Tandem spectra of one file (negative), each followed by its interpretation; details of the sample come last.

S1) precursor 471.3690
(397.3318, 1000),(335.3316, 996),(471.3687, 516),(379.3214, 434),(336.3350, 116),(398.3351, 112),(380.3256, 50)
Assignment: Ion formula C27H51O6-; adduct and structure open. Collision energy 27.5.
Assigned peaks: 335.3316 C23H43O- | 379.3214 C24H43O3- (C3H8O3 lost) | 397.3318 C24H45O4- (C3H6O2 lost) | 471.3687 precursor

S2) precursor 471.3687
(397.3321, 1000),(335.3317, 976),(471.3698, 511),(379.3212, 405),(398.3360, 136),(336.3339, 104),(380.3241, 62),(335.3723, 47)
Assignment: Ion formula C27H51O6-; adduct and structure open. Collision energy 27.5.
Assigned peaks: 335.3317 C23H43O- | 379.3212 C24H43O3- (C3H8O3 lost) | 397.3321 C24H45O4- (C3H6O2 lost) | 471.3698 precursor

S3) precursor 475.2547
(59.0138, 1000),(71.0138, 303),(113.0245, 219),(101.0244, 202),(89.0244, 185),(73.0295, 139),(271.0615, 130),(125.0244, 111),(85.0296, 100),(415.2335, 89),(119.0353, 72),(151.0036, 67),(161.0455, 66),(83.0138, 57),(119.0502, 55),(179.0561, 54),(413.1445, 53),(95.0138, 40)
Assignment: Ion formula C23H39O10-; adduct and structure open. Collision energy 27.5.
Assigned peaks: 59.0138 C2H3O2- | 71.0138 C3H3O2- | 73.0295 C3H5O2- | 83.0138 C4H3O2- | 85.0296 C4H5O2- | 89.0244 C3H5O3- | 95.0138 C5H3O2- | 101.0244 C4H5O3- | 113.0245 C5H5O3- | 119.0353 C4H7O4- | 119.0502 C8H7O- | 125.0244 C6H5O3- | 161.0455 C6H9O5- | 179.0561 C6H11O6- | 415.2335 C21H35O8- (C2H4O2 lost)

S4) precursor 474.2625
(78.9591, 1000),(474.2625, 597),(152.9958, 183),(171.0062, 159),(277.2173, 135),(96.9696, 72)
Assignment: Level 3: LPE 18:3 | C23H42NO7P | [M-H]-. Collision energy 27.5.
Assigned peaks: 78.9591 O3P- | 96.9696 H2O4P- | 152.9958 C3H6O5P- | 171.0062 C3H8O6P- | 277.2173 C18H29O2- | 474.2625 precursor

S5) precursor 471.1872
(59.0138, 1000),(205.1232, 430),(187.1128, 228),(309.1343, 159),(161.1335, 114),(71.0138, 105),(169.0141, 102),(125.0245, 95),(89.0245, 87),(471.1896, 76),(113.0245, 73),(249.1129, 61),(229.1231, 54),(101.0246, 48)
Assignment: C22H31O11-; most likely C22H32O11 as [M-H]-. No structure assigned. Collision energy 27.5.
Assigned peaks: 59.0138 C2H3O2- | 71.0138 C3H3O2- | 89.0245 C3H5O3- | 101.0246 C4H5O3- | 113.0245 C5H5O3- | 125.0245 C6H5O3- | 161.1335 C12H17- | 169.0141 C7H5O5- | 187.1128 C13H15O- | 205.1232 C13H17O2- | 229.1231 C15H17O2- | 249.1129 C14H17O4- | 309.1343 C16H21O6- | 471.1896 precursor

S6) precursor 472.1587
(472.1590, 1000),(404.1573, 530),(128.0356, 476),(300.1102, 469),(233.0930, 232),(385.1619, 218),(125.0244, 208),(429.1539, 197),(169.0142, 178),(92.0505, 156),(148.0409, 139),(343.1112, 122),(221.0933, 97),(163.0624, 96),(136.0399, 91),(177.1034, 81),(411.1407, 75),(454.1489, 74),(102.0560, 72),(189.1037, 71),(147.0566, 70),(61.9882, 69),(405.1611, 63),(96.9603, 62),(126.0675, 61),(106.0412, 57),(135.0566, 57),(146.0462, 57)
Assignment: Ion formula C20H22N7O7-; adduct and structure open. Collision energy 27.5.
Assigned peaks: 92.0505 C6H6N- | 102.0560 C4H8NO2- | 106.0412 C5H4N3- | 125.0244 C6H5O3- | 126.0675 C5H8N3O- | 128.0356 C5H6NO3- | 135.0566 C7H7N2O- | 136.0399 C7H6NO2- | 146.0462 C5H8NO4- | 147.0566 C8H7N2O- | 148.0409 C8H6NO2- | 163.0624 C7H7N4O- | 169.0142 C7H5O5- | 177.1034 C10H13N2O- | 189.1037 C11H13N2O- | 221.0933 C11H13N2O3- | 233.0930 C12H13N2O3- | 404.1573 C18H22N5O6- (C2N2O lost) | 429.1539 C19H21N6O6- (HNCO lost) | 454.1489 C20H20N7O6- (H2O lost) | 472.1590 precursor

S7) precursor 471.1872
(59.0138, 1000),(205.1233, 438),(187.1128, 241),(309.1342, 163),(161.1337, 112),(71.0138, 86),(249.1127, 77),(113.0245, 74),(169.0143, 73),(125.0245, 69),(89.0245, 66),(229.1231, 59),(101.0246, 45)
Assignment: C22H31O11-; most likely C22H32O11 as [M-H]-. No structure assigned. Collision energy 27.5.
Assigned peaks: 59.0138 C2H3O2- | 71.0138 C3H3O2- | 89.0245 C3H5O3- | 101.0246 C4H5O3- | 113.0245 C5H5O3- | 125.0245 C6H5O3- | 161.1337 C12H17- | 169.0143 C7H5O5- | 187.1128 C13H15O- | 205.1233 C13H17O2- | 229.1231 C15H17O2- | 249.1127 C14H17O4- | 309.1342 C16H21O6-

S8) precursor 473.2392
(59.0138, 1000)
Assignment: Tentative composition C23H37O10-. Collision energy 27.5.
Assigned peaks: 59.0138 C2H3O2-

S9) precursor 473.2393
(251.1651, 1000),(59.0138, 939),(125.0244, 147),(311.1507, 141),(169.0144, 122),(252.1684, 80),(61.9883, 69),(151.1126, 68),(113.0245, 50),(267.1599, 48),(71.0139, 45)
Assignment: Tentative composition C23H37O10-. Collision energy 27.5.
Assigned peaks: 59.0138 C2H3O2- | 71.0139 C3H3O2- | 113.0245 C5H5O3- | 125.0244 C6H5O3- | 151.1126 C10H15O- | 169.0144 C7H5O5- | 251.1651 C15H23O3- | 267.1599 C15H23O4- | 311.1507 C16H23O6-

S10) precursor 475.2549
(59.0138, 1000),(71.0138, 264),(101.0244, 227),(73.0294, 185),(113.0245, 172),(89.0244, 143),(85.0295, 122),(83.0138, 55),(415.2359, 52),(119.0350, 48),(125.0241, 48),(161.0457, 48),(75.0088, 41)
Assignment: Ion formula C23H39O10-; adduct and structure open. Collision energy 27.5.
Assigned peaks: 59.0138 C2H3O2- | 71.0138 C3H3O2- | 73.0294 C3H5O2- | 75.0088 C2H3O3- | 83.0138 C4H3O2- | 85.0295 C4H5O2- | 89.0244 C3H5O3- | 101.0244 C4H5O3- | 113.0245 C5H5O3- | 119.0350 C4H7O4- | 125.0241 C6H5O3- | 161.0457 C6H9O5-

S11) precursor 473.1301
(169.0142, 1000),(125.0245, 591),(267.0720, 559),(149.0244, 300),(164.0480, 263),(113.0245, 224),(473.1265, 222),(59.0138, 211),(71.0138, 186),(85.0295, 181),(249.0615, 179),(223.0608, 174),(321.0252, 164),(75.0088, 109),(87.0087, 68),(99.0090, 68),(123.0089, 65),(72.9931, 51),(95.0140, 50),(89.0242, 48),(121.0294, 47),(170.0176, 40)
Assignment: C20H25O13-; most likely C20H26O13 as [M-H]-. No structure assigned. Collision energy 27.5.
Assigned peaks: 59.0138 C2H3O2- | 71.0138 C3H3O2- | 72.9931 C2HO3- | 75.0088 C2H3O3- | 85.0295 C4H5O2- | 87.0087 C3H3O3- | 89.0242 C3H5O3- | 95.0140 C5H3O2- | 99.0090 C4H3O3- | 113.0245 C5H5O3- | 121.0294 C7H5O2- | 125.0245 C6H5O3- | 149.0244 C8H5O3- | 164.0480 C9H8O3-• | 169.0142 C7H5O5- | 223.0608 C11H11O5- | 249.0615 C9H13O8- | 267.0720 C9H15O9- | 473.1265 precursor
Structure candidates for C20H26O13 [M-H]-, most likely first: COc1cc(C=CC(=O)OCC(O)COC2OC(C(=O)O)C(O)C(O)C2O)cc(OC)c1O (in silico): 13% | COc1cc(C=CC(=O)OCC(CO)OC2OC(C(=O)O)C(O)C(O)C2O)cc(OC)c1O (in silico): 7% | not listed: 80%

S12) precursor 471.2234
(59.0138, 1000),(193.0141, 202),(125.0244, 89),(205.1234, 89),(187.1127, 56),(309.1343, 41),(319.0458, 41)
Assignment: Tentative composition C23H35O10-. Collision energy 27.5.
Assigned peaks: 59.0138 C2H3O2- | 125.0244 C6H5O3- | 187.1127 C13H15O- | 193.0141 C9H5O5- | 205.1234 C13H17O2- | 309.1343 C16H21O6-

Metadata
Organism listed for the study: Calliandra haematocephala
Instrument: Q Exactive
Study: Reference metabolome of Calliandra haematocephala, several tissues, redundant spectra removed
